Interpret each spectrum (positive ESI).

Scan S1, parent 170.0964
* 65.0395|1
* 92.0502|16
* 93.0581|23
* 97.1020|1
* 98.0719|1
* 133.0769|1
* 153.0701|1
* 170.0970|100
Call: Ion formula C12H12N+; adduct and structure open. Likely class: Benzene and substituted derivatives. Observed at 3.7 min.
Peak assignments: 92.0502 = C6H6N+ (C6H6 lost); 93.0581 = C6H7N+•; 153.0701 = C12H9+ (NH3 lost); 170.0970 = C12H12N+ (precursor)

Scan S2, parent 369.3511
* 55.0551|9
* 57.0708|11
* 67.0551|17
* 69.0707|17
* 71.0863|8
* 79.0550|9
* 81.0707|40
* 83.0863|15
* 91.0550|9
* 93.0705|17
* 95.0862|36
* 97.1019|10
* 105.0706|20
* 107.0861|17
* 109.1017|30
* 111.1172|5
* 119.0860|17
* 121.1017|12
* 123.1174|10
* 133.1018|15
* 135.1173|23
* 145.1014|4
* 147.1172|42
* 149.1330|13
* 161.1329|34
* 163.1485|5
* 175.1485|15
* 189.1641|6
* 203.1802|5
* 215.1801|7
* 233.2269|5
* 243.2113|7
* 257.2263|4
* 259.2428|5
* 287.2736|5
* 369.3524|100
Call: Ion formula C27H45+; adduct and structure open. Likely class: Steroids and steroid derivatives. Observed at 3.4 min.
Peak assignments: 55.0551 = C4H7+; 57.0708 = C4H9+; 67.0551 = C5H7+; 69.0707 = C5H9+; 71.0863 = C5H11+; 79.0550 = C6H7+; 81.0707 = C6H9+; 83.0863 = C6H11+; 91.0550 = C7H7+; 93.0705 = C7H9+; 95.0862 = C7H11+; 97.1019 = C7H13+; 105.0706 = C8H9+; 107.0861 = C8H11+; 109.1017 = C8H13+; 111.1172 = C8H15+; 119.0860 = C9H11+; 121.1017 = C9H13+; 123.1174 = C9H15+; 133.1018 = C10H13+; 135.1173 = C10H15+; 145.1014 = C11H13+; 147.1172 = C11H15+; 149.1330 = C11H17+; 161.1329 = C12H17+; 163.1485 = C12H19+; 175.1485 = C13H19+; 189.1641 = C14H21+; 203.1802 = C15H23+; 215.1801 = C16H23+; 233.2269 = C17H29+; 243.2113 = C18H27+; 259.2428 = C19H31+; 369.3524 = C27H45+ (precursor)

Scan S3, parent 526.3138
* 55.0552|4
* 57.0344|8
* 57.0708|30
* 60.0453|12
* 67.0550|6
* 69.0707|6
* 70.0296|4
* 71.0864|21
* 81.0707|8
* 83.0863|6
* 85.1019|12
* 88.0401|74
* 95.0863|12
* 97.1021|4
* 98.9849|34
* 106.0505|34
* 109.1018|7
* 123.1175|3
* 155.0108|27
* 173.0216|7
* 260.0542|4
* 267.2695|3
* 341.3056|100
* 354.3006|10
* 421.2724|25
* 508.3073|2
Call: [M+H]+ of LPS 18:0, C24H48NO9P. Observed at 3.5 min.
Peak assignments: 57.0344 = C3H5O+; 57.0708 = C4H9+; 60.0453 = C2H6NO+; 67.0550 = C5H7+; 69.0707 = C5H9+; 71.0864 = C5H11+; 81.0707 = C6H9+; 83.0863 = C6H11+; 85.1019 = C6H13+; 88.0401 = C3H6NO2+; 95.0863 = C7H11+; 98.9849 = H4O4P+; 106.0505 = C3H8NO3+; 109.1018 = C8H13+; 155.0108 = C3H8O5P+; 173.0216 = C3H10O6P+; 341.3056 = C21H41O3+; 421.2724 = C21H42O6P+

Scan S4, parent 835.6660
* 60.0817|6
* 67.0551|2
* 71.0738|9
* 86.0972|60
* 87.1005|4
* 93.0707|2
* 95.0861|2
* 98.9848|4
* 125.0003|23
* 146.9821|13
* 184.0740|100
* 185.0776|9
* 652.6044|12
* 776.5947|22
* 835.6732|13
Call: Ion formula C47H93N2NaO6P+; adduct and structure open. Likely class: Sphingolipids. Observed at 3.5 min.
Peak assignments: 60.0817 = C3H10N+; 86.0972 = C5H12N+; 146.9821 = C2H5NaO4P+; 776.5947 = C44H84NNaO6P+ (C3H9N lost); 835.6732 = C47H93N2NaO6P+ (precursor)

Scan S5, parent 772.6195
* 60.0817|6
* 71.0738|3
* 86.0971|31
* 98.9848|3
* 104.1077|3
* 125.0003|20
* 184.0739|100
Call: Lipid: PC O-36:2 (C44H86NO7P, [M+H]+). Observed at 3.5 min.
Peak assignments: 60.0817 = C3H10N+; 86.0971 = C5H12N+; 125.0003 = C2H6O4P+; 184.0739 = C5H15NO4P+

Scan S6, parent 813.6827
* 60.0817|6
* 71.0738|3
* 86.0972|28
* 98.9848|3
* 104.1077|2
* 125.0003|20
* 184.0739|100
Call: [M+H]+ of SM 42:2;O2, C47H93N2O6P (rule-based lipid annotation). Observed at 3.7 min.
Peak assignments: 60.0817 = C3H10N+; 86.0972 = C5H12N+; 125.0003 = C2H6O4P+; 184.0739 = C5H15NO4P+

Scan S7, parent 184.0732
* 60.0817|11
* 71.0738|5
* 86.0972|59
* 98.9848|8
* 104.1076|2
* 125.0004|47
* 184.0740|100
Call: Ion formula C5H15NO4P+; adduct and structure open. May be an in-source fragment. Observed at 3.7 min.
Peak assignments: 60.0817 = C3H10N+; 86.0972 = C5H12N+ (H3PO4 lost); 98.9848 = H4O4P+ (C5H11N lost); 125.0004 = C2H6O4P+ (C3H9N lost); 184.0740 = C5H15NO4P+ (precursor)

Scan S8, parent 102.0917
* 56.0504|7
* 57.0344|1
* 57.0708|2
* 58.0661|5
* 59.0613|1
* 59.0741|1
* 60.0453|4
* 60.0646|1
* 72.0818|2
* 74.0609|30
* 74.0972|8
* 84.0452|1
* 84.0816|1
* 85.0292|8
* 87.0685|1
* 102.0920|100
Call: Ion formula C5H12NO+; adduct and structure open. Likely class: Carboxylic acids and derivatives. Observed at 3.7 min.
Peak assignments: 56.0504 = C3H6N+ (C2H6O lost); 57.0708 = C4H9+ (CH3NO lost); 58.0661 = C3H8N+ (C2H4O lost); 60.0453 = C2H6NO+ (C3H6 lost); 72.0818 = C4H10N+ (CH2O lost); 74.0609 = C3H8NO+ (C2H4 lost); 74.0972 = C4H12N+ (CO lost); 102.0920 = C5H12NO+ (precursor)

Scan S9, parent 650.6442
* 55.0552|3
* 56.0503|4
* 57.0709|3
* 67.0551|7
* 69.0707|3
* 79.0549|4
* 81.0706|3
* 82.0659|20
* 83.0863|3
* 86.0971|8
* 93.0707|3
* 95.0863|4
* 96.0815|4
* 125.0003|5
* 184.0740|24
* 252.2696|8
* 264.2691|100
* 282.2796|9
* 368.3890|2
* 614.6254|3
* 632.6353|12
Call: Head-group and chain ions give ceramide: Cer 18:1;O2/24:0, C42H83NO3, [M+H]+. Observed at 3.5 min.
Peak assignments: 56.0503 = C3H6N+; 67.0551 = C5H7+; 82.0659 = C5H8N+; 95.0863 = C7H11+; 96.0815 = C6H10N+; 252.2696 = C17H34N+; 264.2691 = C18H34N+; 282.2796 = C18H36NO+; 632.6353 = C42H82NO2+ (H2O lost)

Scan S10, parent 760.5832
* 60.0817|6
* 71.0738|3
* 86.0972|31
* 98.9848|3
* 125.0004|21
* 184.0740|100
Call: [M+H]+ of PC 34:1, C42H82NO8P (rule-based lipid annotation). Observed at 3.7 min.
Peak assignments: 60.0817 = C3H10N+; 86.0972 = C5H12N+; 125.0004 = C2H6O4P+; 184.0740 = C5H15NO4P+

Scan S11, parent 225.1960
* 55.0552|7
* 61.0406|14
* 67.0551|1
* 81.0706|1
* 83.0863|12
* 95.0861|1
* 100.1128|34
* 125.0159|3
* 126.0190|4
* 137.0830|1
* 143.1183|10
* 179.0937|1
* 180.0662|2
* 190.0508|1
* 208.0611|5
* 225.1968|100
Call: C13H24N2O, [M+H]+: Dicyclohexylurea or an isomer (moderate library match). O=C(NC1CCCCC1)NC1CCCCC1. Belongs to Organic acids and derivatives > Organic carbonic acids and derivatives. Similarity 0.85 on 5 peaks. Observed at 3.7 min.
Peak assignments: 55.0552 = C4H7+; 83.0863 = C6H11+; 100.1128 = C6H14N+; 143.1183 = C7H15N2O+ (C6H10 lost); 225.1968 = C13H25N2O+ (precursor)

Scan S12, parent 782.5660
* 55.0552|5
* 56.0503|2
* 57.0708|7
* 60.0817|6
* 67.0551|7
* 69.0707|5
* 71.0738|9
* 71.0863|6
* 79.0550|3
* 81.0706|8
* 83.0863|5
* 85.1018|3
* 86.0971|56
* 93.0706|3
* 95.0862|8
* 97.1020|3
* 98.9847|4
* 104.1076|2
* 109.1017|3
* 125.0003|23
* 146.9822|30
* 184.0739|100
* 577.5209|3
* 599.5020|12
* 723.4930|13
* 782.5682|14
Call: Ion formula C42H82NNaO8P+; adduct and structure open. Likely class: Glycerophospholipids. Observed at 3.4 min.
Peak assignments: 55.0552 = C4H7+; 57.0708 = C4H9+; 60.0817 = C3H10N+; 67.0551 = C5H7+; 69.0707 = C5H9+; 71.0863 = C5H11+; 81.0706 = C6H9+; 83.0863 = C6H11+; 86.0971 = C5H12N+; 95.0862 = C7H11+; 146.9822 = C2H5NaO4P+; 599.5020 = C37H68NaO4+; 782.5682 = C42H82NNaO8P+ (precursor)

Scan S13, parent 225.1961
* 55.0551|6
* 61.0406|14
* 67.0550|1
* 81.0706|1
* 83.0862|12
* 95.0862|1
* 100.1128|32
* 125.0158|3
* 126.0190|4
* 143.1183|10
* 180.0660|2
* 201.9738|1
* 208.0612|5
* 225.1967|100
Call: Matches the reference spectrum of Dicyclohexylurea. Formula C13H24N2O, ion [M+H]+, structure O=C(NC1CCCCC1)NC1CCCCC1. Belongs to Organic carbonic acids and derivatives. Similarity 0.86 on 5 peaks. Observed at 3.5 min.
Peak assignments: 55.0551 = C4H7+; 83.0862 = C6H11+; 100.1128 = C6H14N+; 143.1183 = C7H15N2O+ (C6H10 lost); 225.1967 = C13H25N2O+ (precursor)

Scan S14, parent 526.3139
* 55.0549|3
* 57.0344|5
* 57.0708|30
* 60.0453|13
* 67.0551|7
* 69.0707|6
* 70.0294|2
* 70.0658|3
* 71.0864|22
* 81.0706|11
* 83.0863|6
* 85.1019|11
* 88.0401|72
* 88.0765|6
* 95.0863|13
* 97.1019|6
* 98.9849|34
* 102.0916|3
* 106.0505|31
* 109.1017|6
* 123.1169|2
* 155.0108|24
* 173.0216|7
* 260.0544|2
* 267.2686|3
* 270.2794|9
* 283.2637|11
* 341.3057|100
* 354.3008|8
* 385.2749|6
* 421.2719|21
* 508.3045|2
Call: [M+H]+ of LPS 18:0, C24H48NO9P. Observed at 3.7 min.
Peak assignments: 57.0344 = C3H5O+; 57.0708 = C4H9+; 60.0453 = C2H6NO+; 67.0551 = C5H7+; 69.0707 = C5H9+; 71.0864 = C5H11+; 81.0706 = C6H9+; 83.0863 = C6H11+; 85.1019 = C6H13+; 88.0401 = C3H6NO2+; 88.0765 = C4H10NO+; 95.0863 = C7H11+; 97.1019 = C7H13+; 98.9849 = H4O4P+; 106.0505 = C3H8NO3+; 109.1017 = C8H13+; 155.0108 = C3H8O5P+; 173.0216 = C3H10O6P+; 283.2637 = C18H35O2+; 341.3057 = C21H41O3+; 354.3008 = C21H40NO3+; 385.2749 = C18H42O6P+

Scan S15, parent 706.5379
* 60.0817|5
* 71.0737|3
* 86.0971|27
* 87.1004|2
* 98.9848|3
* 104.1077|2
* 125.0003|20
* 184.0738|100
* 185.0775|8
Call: PC 30:0, C38H76NO8P, [M+H]+; phosphatidylcholine by its class-specific fragments. Observed at 3.4 min.
Peak assignments: 60.0817 = C3H10N+; 86.0971 = C5H12N+; 125.0003 = C2H6O4P+; 184.0738 = C5H15NO4P+

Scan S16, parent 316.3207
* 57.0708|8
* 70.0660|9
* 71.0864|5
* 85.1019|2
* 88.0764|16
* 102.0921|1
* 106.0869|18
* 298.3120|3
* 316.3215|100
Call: Ion formula C19H42NO2+; adduct and structure open. Observed at 3.5 min.
Peak assignments: 57.0708 = C4H9+; 71.0864 = C5H11+; 85.1019 = C6H13+; 298.3120 = C19H40NO+ (H2O lost); 316.3215 = C19H42NO2+ (precursor)

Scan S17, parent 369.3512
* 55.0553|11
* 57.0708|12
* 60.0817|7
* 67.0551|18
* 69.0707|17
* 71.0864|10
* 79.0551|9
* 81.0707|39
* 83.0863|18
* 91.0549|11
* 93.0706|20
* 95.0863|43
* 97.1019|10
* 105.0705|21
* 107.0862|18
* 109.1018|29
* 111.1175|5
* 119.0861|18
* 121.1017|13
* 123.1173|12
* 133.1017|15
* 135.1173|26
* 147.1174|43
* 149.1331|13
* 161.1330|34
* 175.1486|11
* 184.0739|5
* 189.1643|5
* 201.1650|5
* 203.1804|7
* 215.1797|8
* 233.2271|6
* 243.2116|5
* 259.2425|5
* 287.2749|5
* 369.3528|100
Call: Ion formula C27H45+; adduct and structure open. Likely class: Steroids and steroid derivatives. Observed at 3.6 min.
Peak assignments: 55.0553 = C4H7+; 57.0708 = C4H9+; 67.0551 = C5H7+; 69.0707 = C5H9+; 71.0864 = C5H11+; 79.0551 = C6H7+; 81.0707 = C6H9+; 83.0863 = C6H11+; 91.0549 = C7H7+; 93.0706 = C7H9+; 95.0863 = C7H11+; 97.1019 = C7H13+; 105.0705 = C8H9+; 107.0862 = C8H11+; 109.1018 = C8H13+; 111.1175 = C8H15+; 119.0861 = C9H11+; 121.1017 = C9H13+; 123.1173 = C9H15+; 133.1017 = C10H13+; 135.1173 = C10H15+; 147.1174 = C11H15+; 149.1331 = C11H17+; 161.1330 = C12H17+; 175.1486 = C13H19+; 189.1643 = C14H21+; 201.1650 = C15H21+; 203.1804 = C15H23+; 215.1797 = C16H23+; 233.2271 = C17H29+; 243.2116 = C18H27+; 259.2425 = C19H31+; 287.2749 = C21H35+ (C6H10 lost); 369.3528 = C27H45+ (precursor)

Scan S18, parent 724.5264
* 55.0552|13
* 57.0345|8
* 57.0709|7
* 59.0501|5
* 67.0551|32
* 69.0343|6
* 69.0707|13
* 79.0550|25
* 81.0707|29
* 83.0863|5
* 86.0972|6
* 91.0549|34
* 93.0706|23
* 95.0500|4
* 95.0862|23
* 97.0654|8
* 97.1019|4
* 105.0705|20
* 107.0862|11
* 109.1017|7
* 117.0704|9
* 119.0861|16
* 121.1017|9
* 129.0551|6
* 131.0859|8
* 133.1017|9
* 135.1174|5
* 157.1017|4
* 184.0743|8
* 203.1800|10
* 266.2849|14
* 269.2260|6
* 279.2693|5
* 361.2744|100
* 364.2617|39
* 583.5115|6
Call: Ion formula C41H75NO7P+; adduct and structure open. Likely class: Glycerophospholipids. Observed at 3.6 min.
Peak assignments: 55.0552 = C4H7+; 57.0345 = C3H5O+; 57.0709 = C4H9+; 59.0501 = C3H7O+; 67.0551 = C5H7+; 69.0343 = C4H5O+; 69.0707 = C5H9+; 79.0550 = C6H7+; 81.0707 = C6H9+; 83.0863 = C6H11+; 86.0972 = C5H12N+; 91.0549 = C7H7+; 93.0706 = C7H9+; 95.0500 = C6H7O+; 95.0862 = C7H11+; 97.0654 = C6H9O+; 105.0705 = C8H9+; 107.0862 = C8H11+; 109.1017 = C8H13+; 117.0704 = C9H9+; 119.0861 = C9H11+; 121.1017 = C9H13+; 129.0551 = C6H9O3+; 131.0859 = C10H11+; 133.1017 = C10H13+; 135.1174 = C10H15+; 184.0743 = C5H15NO4P+; 203.1800 = C15H23+; 266.2849 = C18H36N+; 279.2693 = C19H35O+; 361.2744 = C23H37O3+; 364.2617 = C18H39NO4P+; 583.5115 = C39H67O3+

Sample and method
Species: Mus musculus
MS platform: Q Exactive Plus
Study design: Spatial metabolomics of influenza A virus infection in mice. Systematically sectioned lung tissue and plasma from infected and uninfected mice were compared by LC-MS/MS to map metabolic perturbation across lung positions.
Sample: treatment: uninfected control; latitude and longitude as deposited: 35.19 N, 97.44 W; material: lung tissue; extract: methanol-water then dichloromethane-methanol; method: C8 reverse phase, positive polarity, ddMS2, Q Exactive Plus; health: healthy
Data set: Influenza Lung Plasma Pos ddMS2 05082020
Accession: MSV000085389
